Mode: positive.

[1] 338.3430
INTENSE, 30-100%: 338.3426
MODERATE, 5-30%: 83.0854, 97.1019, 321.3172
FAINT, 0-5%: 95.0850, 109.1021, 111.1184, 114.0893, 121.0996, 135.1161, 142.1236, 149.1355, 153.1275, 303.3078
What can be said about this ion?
Ion C22H44NO+, likely [M+H]+ of C22H43NO; structure open. Class: Fatty Acyls. Retention 676 s.
Fragment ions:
83.0854 C6H11+
95.0850 C7H11+
97.1019 C7H13+
109.1021 C8H13+
121.0996 C9H13+
135.1161 C10H15+
142.1236 C8H16NO+
153.1275 C10H17O+
321.3172 C22H41O+
338.3426 C22H44NO+ (precursor)

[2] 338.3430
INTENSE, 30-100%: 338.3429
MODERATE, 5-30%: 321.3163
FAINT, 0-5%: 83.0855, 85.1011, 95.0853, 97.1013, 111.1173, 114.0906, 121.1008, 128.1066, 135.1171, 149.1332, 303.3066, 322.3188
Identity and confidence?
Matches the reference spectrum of FA 22:1 amide: C22H43NO, ion [M+H]+. Double-bond position and branching are not determined. Retention 677 s.
Fragment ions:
83.0855 C6H11+
85.1011 C6H13+
95.0853 C7H11+
97.1013 C7H13+
111.1173 C8H15+
114.0906 C6H12NO+
121.1008 C9H13+
128.1066 C7H14NO+
135.1171 C10H15+
149.1332 C11H17+
303.3066 C22H39+
321.3163 C22H41O+
338.3429 C22H44NO+ (precursor)

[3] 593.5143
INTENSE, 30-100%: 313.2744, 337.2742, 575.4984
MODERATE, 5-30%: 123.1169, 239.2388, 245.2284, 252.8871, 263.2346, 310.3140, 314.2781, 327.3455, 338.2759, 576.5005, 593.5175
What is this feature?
Ion C37H69O5+, likely [M+H]+ of C37H68O5; structure open. Retention 754 s.
Fragment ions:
123.1169 C9H15+
263.2346 C18H31O+
313.2744 C19H37O3+
337.2742 C21H37O3+
575.4984 C37H67O4+
593.5175 C37H69O5+ (precursor)

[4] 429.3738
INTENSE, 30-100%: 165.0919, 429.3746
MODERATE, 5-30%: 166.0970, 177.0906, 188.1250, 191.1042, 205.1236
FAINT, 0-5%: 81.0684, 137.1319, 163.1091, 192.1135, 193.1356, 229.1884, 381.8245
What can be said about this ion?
The ion is C29H49O2+. Retention 762 s.
Fragment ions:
81.0684 C6H9+
137.1319 C10H17+
165.0919 C10H13O2+
177.0906 C11H13O2+
205.1236 C13H17O2+
429.3746 C29H49O2+ (precursor)

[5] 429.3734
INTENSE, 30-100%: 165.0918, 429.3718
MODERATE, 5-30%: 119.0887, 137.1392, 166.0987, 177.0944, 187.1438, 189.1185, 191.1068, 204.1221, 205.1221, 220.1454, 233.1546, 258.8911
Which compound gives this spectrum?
The ion is C29H49O2+. Retention 797 s.
Fragment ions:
165.0918 C10H13O2+
191.1068 C12H15O2+
205.1221 C13H17O2+
233.1546 C15H21O2+
429.3718 C29H49O2+ (precursor)

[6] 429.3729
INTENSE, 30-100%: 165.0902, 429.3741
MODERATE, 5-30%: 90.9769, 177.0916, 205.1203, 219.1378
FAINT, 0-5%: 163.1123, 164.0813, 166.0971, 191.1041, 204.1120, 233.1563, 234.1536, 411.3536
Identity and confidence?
The ion is C29H49O2+. Retention 798 s.
Fragment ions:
163.1123 C11H15O+
165.0902 C10H13O2+
177.0916 C11H13O2+
205.1203 C13H17O2+
219.1378 C14H19O2+
429.3741 C29H49O2+ (precursor)

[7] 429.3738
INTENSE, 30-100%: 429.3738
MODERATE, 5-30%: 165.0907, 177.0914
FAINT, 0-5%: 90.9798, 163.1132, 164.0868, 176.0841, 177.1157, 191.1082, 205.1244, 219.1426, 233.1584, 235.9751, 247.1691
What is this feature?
The ion is C29H49O2+. Retention 799 s.
Fragment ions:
165.0907 C10H13O2+
177.0914 C11H13O2+
247.1691 C16H23O2+
429.3738 C29H49O2+ (precursor)

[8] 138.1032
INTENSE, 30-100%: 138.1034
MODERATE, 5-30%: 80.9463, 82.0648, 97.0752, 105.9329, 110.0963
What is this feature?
The ion is C7H12N3+. Retention 834 s.
Fragment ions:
82.0648 C5H8N+
97.0752 C5H9N2+
138.1034 C7H12N3+ (precursor)

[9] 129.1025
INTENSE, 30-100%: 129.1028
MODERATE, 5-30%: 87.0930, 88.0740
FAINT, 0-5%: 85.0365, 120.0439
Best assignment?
The ion is C6H13N2O+. Retention 872 s.
Fragment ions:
87.0930 C4H11N2+
129.1028 C6H13N2O+ (precursor)

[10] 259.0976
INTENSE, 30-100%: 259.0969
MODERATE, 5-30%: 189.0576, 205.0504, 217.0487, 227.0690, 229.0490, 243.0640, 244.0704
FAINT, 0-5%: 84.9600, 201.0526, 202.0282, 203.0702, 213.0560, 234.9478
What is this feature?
The ion is C15H15O4+. Retention 894 s.
Fragment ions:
201.0526 C12H9O3+
203.0702 C12H11O3+
205.0504 C11H9O4+
213.0560 C13H9O3+
217.0487 C12H9O4+
227.0690 C14H11O3+
229.0490 C13H9O4+
243.0640 C14H11O4+
259.0969 C15H15O4+ (precursor)
Candidates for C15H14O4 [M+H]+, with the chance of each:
Ptaeroxylin, CC1=CCc2c(cc3oc(C)cc(=O)c3c2O)OC1, p=0.15
Xanthoxyletin, COc1c2c(cc3oc(=O)ccc13)OC(C)(C)C=C2, p=0.03
something else, p=0.82

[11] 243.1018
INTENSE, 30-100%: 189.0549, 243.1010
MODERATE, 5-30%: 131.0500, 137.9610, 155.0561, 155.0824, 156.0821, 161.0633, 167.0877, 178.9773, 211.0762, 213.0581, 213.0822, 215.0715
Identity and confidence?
The ion is C15H15O3+. Retention 895 s.
Fragment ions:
131.0500 C9H7O+
189.0549 C11H9O3+
211.0762 C14H11O2+
215.0715 C13H11O3+
243.1010 C15H15O3+ (precursor)

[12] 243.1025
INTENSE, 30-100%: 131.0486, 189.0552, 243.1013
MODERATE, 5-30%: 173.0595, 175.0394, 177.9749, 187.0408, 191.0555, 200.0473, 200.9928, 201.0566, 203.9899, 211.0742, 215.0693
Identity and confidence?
The ion is C15H15O3+. Retention 895 s.
Fragment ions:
131.0486 C9H7O+
173.0595 C11H9O2+
175.0394 C10H7O3+
189.0552 C11H9O3+
211.0742 C14H11O2+
215.0693 C13H11O3+
243.1013 C15H15O3+ (precursor)
Candidates, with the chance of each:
Auraptenol, C=C(C)C(O)Cc1c(OC)ccc2ccc(=O)oc12 as [M+H-H2O]+, p=0.15
Micromarin F, COc1ccc2ccc(=O)oc2c1CC=C(C)CO as [M+H-H2O]+, p=0.12
Meranzin, COc1ccc2ccc(=O)oc2c1CC(O)C(C)(C)O as [M+H-2H2O]+, p=0.05
something else, p=0.68

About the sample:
Organism or sample type: Citrus sinensis
Acquired on: maXis 4G
Preparation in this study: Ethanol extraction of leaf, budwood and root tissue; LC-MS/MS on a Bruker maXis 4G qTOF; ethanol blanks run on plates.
Study design: Ethanol extracts of sweet orange (Citrus sinensis) trees from Florida orchards were profiled by LC-MS to study citrus greening (HLB). Trees classed as survivors, sick or non-survivors were sampled across groves, rootstocks and scions, in leaf, budwood and root tissue over two years.
Run details: strain: Parson Brown scion; genotype: rootstock Sour Orange; health: Survivor; disease rating: 2.5; setting: orchard grove; material: Leaf; extract: ethanol
Project: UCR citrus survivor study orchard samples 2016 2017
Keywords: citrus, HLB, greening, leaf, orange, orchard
